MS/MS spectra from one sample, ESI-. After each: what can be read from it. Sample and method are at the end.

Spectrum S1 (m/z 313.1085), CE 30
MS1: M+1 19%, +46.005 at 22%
**dominant (> 50 %)** 313.108 [C18H17O5- (precursor)]
**major (15–50 %)** 108.022 [C6H4O2-•], 121.029 [C7H5O2- (loss of C11H12O3)], 122.038 [C7H6O2-•], 123.045 [C7H7O2- (loss of C11H10O3)], 269.119 [C17H17O3- (loss of CO2)]
**minor (4–15 %)** 109.030 [C6H5O2-], 147.081 [C10H11O- (loss of C8H6O4)], 159.081 [C11H11O- (loss of C7H6O4)], 161.061 [C10H9O2- (loss of C8H8O3)], 189.055 [C11H9O3- (loss of C7H8O2)]
**trace (≤ 4 %)** 81.034 [C5H5O-], 107.050 [C7H7O-], 109.036, 111.046, 119.050, 121.066 [C8H9O- (loss of C10H8O4)], 133.066 [C9H9O- (loss of C9H8O4)], 145.065 [C10H9O- (loss of C8H8O4)], 147.045 [C9H7O2- (loss of C9H10O3)], 152.987, 157.066, 162.068, 251.106, 269.092, 270.121
ID: Composition C18H17O5-; not identified further. (p = 1.00). Eluted at 8.8 min.

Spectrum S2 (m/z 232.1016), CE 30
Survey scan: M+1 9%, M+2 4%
**dominant (> 50 %)** 148.044 [C5H10NO2S- (loss of C5H8O)], 184.098 [C9H14NO3- (loss of CH4S)], 232.101 [C10H18NO3S- (precursor)]
**major (15–50 %)** 68.949, 99.926, 115.920, 116.928, 175.942, 187.942
**minor (4–15 %)** 61.988, 100.933, 126.092 [C7H12NO- (loss of C3H6O2S)], 140.108 [C8H14NO- (loss of C2H4O2S)], 143.952, 144.923, 186.933
ID: Likely formula C10H19NO3S ([M-H]-, ion C10H18NO3S-). Class: Carboxylic acids and derivatives. (p = 0.99). Eluted at 8.8 min.
Structure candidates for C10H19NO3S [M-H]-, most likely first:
  0.11 Met-C5:0, CCCCC(=O)NC(CCSC)C(=O)O (in silico)
  0.07 2-(3-methylbutanoylamino)-4-methylsulfanylbutanoic acid, CSCCC(NC(=O)CC(C)C)C(=O)O (in silico)
  0.82 something else

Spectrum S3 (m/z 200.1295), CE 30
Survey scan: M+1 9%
**dominant (> 50 %)** 130.087 [C6H12NO2- (loss of C4H6O)], 200.129 [C10H18NO3- (precursor)]
**major (15–50 %)** 116.072 [C5H10NO2- (loss of C5H8O)]
**minor (4–15 %)** 156.111, 156.139 [C9H18NO- (loss of CO2)]
**trace (≤ 4 %)** 86.061, 99.956, 117.075, 131.090, 155.107, 162.839, 164.836, 198.075
ID: Likely formula C10H19NO3 ([M-H]-, ion C10H18NO3-). (p = 0.96). Eluted at 8.9 min.
Structure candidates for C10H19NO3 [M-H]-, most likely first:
  0.18 C4:0 N-Acyl Leucine, CCCC(=O)NC(CC(C)C)C(=O)O
  0.03 N-butyryl-isoleucine, CCCC(=O)NC(C(=O)O)C(C)CC
  0.79 something else

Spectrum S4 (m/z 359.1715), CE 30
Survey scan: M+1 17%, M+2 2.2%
**dominant (> 50 %)** 359.171 [C17H27O8- (precursor)]
**major (15–50 %)** 115.040 [C5H7O3-], 341.160 [C17H25O7- (loss of H2O)]
**minor (4–15 %)** 143.071 [C7H11O3-], 181.123 [C11H17O2- (loss of C6H10O6)], 199.134 [C11H19O3- (loss of C6H8O5)], 243.124 [C12H19O5- (loss of C5H8O3)]
**trace (≤ 4 %)** 59.014 [C2H3O2-], 61.012, 92.864, 97.066 [C6H9O-], 125.061 [C7H9O2-], 171.103 [C9H15O3- (loss of C8H12O5)], 185.118 [C10H17O3- (loss of C7H10O5)], 201.114, 209.119 [C12H17O3- (loss of C5H10O5)], 215.092 [C10H15O5- (loss of C7H12O3)], 239.129 [C13H19O4- (loss of C4H8O4)], 257.138 [C13H21O5- (loss of C4H6O3)], 279.160 [C16H23O4- (loss of CH4O4)], 297.168, 313.109, 323.150 [C17H23O6- (loss of 2 H2O)], 341.198
ID: Likely formula C17H28O8 ([M-H]-, ion C17H27O8-). (p = 0.97). Eluted at 8.9 min.

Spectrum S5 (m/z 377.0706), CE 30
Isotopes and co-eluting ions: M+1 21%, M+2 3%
**dominant (> 50 %)** 297.113 [C18H17O4- (loss of SO3)], 377.070 [C18H17O7S- (precursor)]
**minor (4–15 %)** 61.988, 67.931, 107.050 [C7H7O-], 165.056 [C9H9O3-], 189.056 [C11H9O3- (loss of C7H8O4S)], 253.123 [C17H17O2- (loss of CO5S)], 298.116
**trace (≤ 4 %)** 58.921, 119.050 [C8H7O-], 121.066 [C8H9O-], 133.065, 147.045, 254.127, 256.854, 297.148
ID: Likely formula C18H18O7S ([M-H]-, ion C18H17O7S-). (p = 0.96). Eluted at 9.0 min.
Structure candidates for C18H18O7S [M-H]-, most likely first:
  0.39 Enterolactone 3''-sulfate, O=C1OCC(Cc2cccc(OS(=O)(=O)O)c2)C1Cc1cccc(O)c1
  0.33 Enterolactone 3'-sulfate, O=C1OCC(Cc2cccc(O)c2)C1Cc1cccc(OS(=O)(=O)O)c1
  0.28 something else

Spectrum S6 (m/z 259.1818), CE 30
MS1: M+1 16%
**dominant (> 50 %)** 134.097 [C9H12N- (loss of C7H11NO)], 259.181 [C16H23N2O- (precursor)]
**trace (≤ 4 %)** 102.949, 119.073, 124.076, 135.101, 146.938, 151.064
ID: Composition C16H23N2O-; not identified further. (p = 1.00). Eluted at 9.2 min.

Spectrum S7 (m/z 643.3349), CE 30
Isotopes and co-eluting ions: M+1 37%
**dominant (> 50 %)** 196.134 [C11H18NO2-], 245.166, 261.161, 426.239, 581.337 [C30H45N8O2S- (loss of C2F2)], 643.337 [C32H45F2N8O2S- (precursor)]
**major (15–50 %)** 120.082, 124.077, 136.077, 152.072, 257.167, 259.184, 269.166, 305.151, 323.163, 394.251, 519.337, 599.347 [C31H45F2N8S- (loss of CO2)], 625.327 [C32H43F2N8OS- (loss of H2O)]
**minor (4–15 %)** 98.061 [C5H8NO-], 104.113, 105.025, 223.145, 243.150, 408.230, 437.368, 451.269, 563.320
ID: Best formula C32H46F2N8O2S as [M-H]-; not identified further. Eluted at 9.2 min.

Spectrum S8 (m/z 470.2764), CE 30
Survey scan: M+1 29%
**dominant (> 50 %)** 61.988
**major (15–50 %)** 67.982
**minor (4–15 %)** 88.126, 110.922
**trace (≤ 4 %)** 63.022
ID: Not annotated. Eluted at 9.2 min.

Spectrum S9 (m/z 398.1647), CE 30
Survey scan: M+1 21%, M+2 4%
**dominant (> 50 %)** 398.164 [C19H28NO6S- (precursor)]
**major (15–50 %)** 262.112 [C11H20NO4S- (loss of C8H8O2)]
**trace (≤ 4 %)** 79.957, 80.965, 106.981 [C2H3O3S-], 133.172, 192.034, 192.070, 202.832, 211.014, 263.115
ID: Formula C19H29NO6S ([M-H]-), rings plus double bonds: 6. No structure assigned. Eluted at 9.2 min.

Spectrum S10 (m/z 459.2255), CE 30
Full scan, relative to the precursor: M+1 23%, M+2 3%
**dominant (> 50 %)** 459.225 [C23H31N4O6- (precursor)]
**major (15–50 %)** 123.057 [C6H7N2O-], 155.046 [C6H7N2O3-], 441.214 [C23H29N4O5- (loss of H2O)]
**minor (4–15 %)** 51.027, 61.988, 109.041 [C5H5N2O-], 111.056 [C5H7N2O-], 124.076 [C7H10NO-], 128.035 [C5H6NO3-], 134.097 [C9H12N-], 167.046 [C7H7N2O3-], 259.182 [C16H23N2O-], 291.172 [C16H23N2O3- (loss of C7H8N2O3)], 415.235 [C22H31N4O4- (loss of CO2)]
**trace (≤ 4 %)** 59.014 [C2H3O2-], 230.130 [C13H16N3O-], 325.004
ID: Composition C23H31N4O6-; not identified further. (p = 0.97). Eluted at 9.2 min.

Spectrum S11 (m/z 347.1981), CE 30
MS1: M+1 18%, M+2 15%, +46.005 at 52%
**dominant (> 50 %)** 178.124 [C11H16NO- (loss of C8H11NO3)], 222.113 [C12H16NO3- (loss of C7H11NO)], 347.198 [C19H27N2O4- (precursor)]
**major (15–50 %)** 124.077 [C7H10NO-], 148.113 [C10H14N- (loss of C9H13NO4)]
**minor (4–15 %)** 59.014 [C2H3O2-], 134.098 [C9H12N-], 138.023, 179.128, 210.114 [C11H16NO3- (loss of C8H11NO)]
**trace (≤ 4 %)** 97.017, 150.128, 259.236, 259.784, 270.944
ID: Best ion formula, uncertain: C19H27N2O4-. (p = 0.76). Eluted at 9.2 min.

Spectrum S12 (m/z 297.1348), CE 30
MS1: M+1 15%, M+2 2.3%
**dominant (> 50 %)** 297.135 [C15H21O6- (precursor)]
**major (15–50 %)** 165.092 [C10H13O2- (loss of C5H8O4)]
**minor (4–15 %)** 87.045 [C4H7O2-], 150.069 [C9H10O2-•], 162.032 [C9H6O3-•], 176.048 [C10H8O3-•], 191.071 [C11H11O3- (loss of C4H10O3)], 235.134 [C14H19O3- (loss of CH2O3)], 253.145 [C14H21O4- (loss of CO2)]
**trace (≤ 4 %)** 58.918, 65.982, 96.960, 121.030, 135.045 [C8H7O2- (loss of C7H14O4)], 163.040 [C9H7O3- (loss of C6H14O3)], 166.095, 208.039, 217.124 [C14H17O2- (loss of CH4O4)], 236.857, 279.125
ID: Likely formula C15H22O6 ([M-H]-, ion C15H21O6-). (p = 0.96). Eluted at 9.3 min.

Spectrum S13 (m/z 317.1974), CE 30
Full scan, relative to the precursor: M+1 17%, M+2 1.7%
**dominant (> 50 %)** 317.198 [C16H29O6- (precursor)]
**major (15–50 %)** 299.186 [C16H27O5- (loss of H2O)]
**minor (4–15 %)** 257.177 [C14H25O4- (loss of C2H4O2)], 281.176 [C16H25O4- (loss of 2 H2O)]
**trace (≤ 4 %)** 67.985, 67.988, 79.958, 96.960, 97.066 [C6H9O-], 125.097 [C8H13O- (loss of C8H16O5)], 126.126, 193.101, 219.176 [C15H23O- (loss of CH6O5)], 237.186 [C15H25O2- (loss of CH4O4)], 255.197, 263.167
ID: Composition C16H29O6-; not identified further. (p = 1.00). Eluted at 9.3 min.

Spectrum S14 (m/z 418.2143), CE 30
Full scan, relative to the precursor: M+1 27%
**dominant (> 50 %)** 116.050 [C8H6N-], 418.214 [C25H28N3O3- (precursor)]
**major (15–50 %)** 249.140 [C17H17N2- (loss of C8H11NO3)], 374.224 [C24H28N3O- (loss of CO2)]
**minor (4–15 %)** 233.108 [C16H13N2- (loss of C9H15NO3)], 358.193 [C23H24N3O- (loss of C2H4O2)]
**trace (≤ 4 %)** 113.850, 142.065, 234.115, 250.143, 263.118, 293.129, 372.205, 375.094, 375.229, 402.490
ID: Composition C25H28N3O3-; not identified further. (p = 0.96). Eluted at 9.3 min.

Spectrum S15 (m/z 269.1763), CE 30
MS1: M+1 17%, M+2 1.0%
**dominant (> 50 %)** 269.176 [C15H25O4- (precursor)]
**minor (4–15 %)** 153.092 [C9H13O2- (loss of C6H12O2)], 225.150 [C13H21O3- (loss of C2H4O)], 225.186 [C14H25O2- (loss of CO2)]
**trace (≤ 4 %)** 61.960, 88.040, 115.077 [C6H11O2- (loss of C9H14O2)], 126.057, 138.068 [C8H10O2-•], 168.115
ID: Likely formula C15H26O4 ([M-H]-, ion C15H25O4-). (p = 0.85). Eluted at 9.3 min.

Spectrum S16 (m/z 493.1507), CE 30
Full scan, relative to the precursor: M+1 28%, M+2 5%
**dominant (> 50 %)** 137.024 [C7H5O3-], 327.087 [C18H15O6- (loss of C9H10O3)], 329.103 [C18H17O6- (loss of C9H8O3)], 493.151 [C27H25O9- (precursor)]
**major (15–50 %)** 67.937, 109.029 [C6H5O2-], 135.045 [C8H7O2-], 165.056 [C9H9O3-], 179.035 [C9H7O4-]
**minor (4–15 %)** 117.034 [C8H5O-], 133.029 [C8H5O2-], 145.030 [C9H5O2-], 147.045 [C9H7O2-], 159.045 [C10H7O2-], 161.025 [C9H5O3-], 163.040 [C9H7O3-], 175.040 [C10H7O3-], 187.039 [C11H7O3-], 297.077 [C17H13O5- (loss of C10H12O4)], 299.093 [C17H15O5- (loss of C10H10O4)], 327.126, 328.093, 330.107, 463.139 [C26H23O8- (loss of CH2O)], 475.141
**trace (≤ 4 %)** 136.017, 151.041, 158.913, 161.060, 169.028, 281.082, 463.208
ID: Composition C27H25O9-; not identified further. (p = 1.00). Eluted at 9.4 min.

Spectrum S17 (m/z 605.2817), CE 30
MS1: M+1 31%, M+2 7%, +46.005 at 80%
**dominant (> 50 %)** 121.029 [C7H5O2-], 605.281 [C28H45O14- (precursor)]
**minor (4–15 %)** 59.014 [C2H3O2-], 105.055 [C4H9O3-]
**trace (≤ 4 %)** 61.029, 90.046, 122.032, 205.253, 251.122, 545.117, 580.651
ID: Formula C28H46O14 ([M-H]-), rings plus double bonds: 6. No structure assigned. Eluted at 9.4 min.

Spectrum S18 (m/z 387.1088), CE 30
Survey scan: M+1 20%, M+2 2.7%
**dominant (> 50 %)** 195.066 [C10H11O4- (loss of C10H8O4)]
**major (15–50 %)** 163.040 [C9H7O3-]
**minor (4–15 %)** 59.014, 136.053, 150.032, 153.056, 311.091, 343.119 [C19H19O6- (loss of CO2)], 387.108 [C20H19O8- (precursor)]
**trace (≤ 4 %)** 135.045 [C8H7O2-], 148.016, 149.024, 151.039, 151.076 [C9H11O2-], 165.056 [C9H9O3-], 177.020, 196.070, 283.099
ID: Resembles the [M-H]- spectrum of [(1R)-1,4-dihydroxy-6-methoxy-3-oxo-1H-2-benzofuran-5-yl]methyl 2-hydroxy-4-methoxy-3,6-dimethylbenzoate (COc1cc(C)c(C(=O)OCc2c(OC)cc3c(c2O)C(=O)OC3O)c(O)c1C, m/z 403.1035); the precursor differs by -O. Likely C20H20O8, observed as [M-H]-. Likely change: one oxygen fewer (a deoxy form). The formula is firmer than the structure. Eluted at 9.4 min.

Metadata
MS platform: Thermo Scientific Q Exactive Plus
Repository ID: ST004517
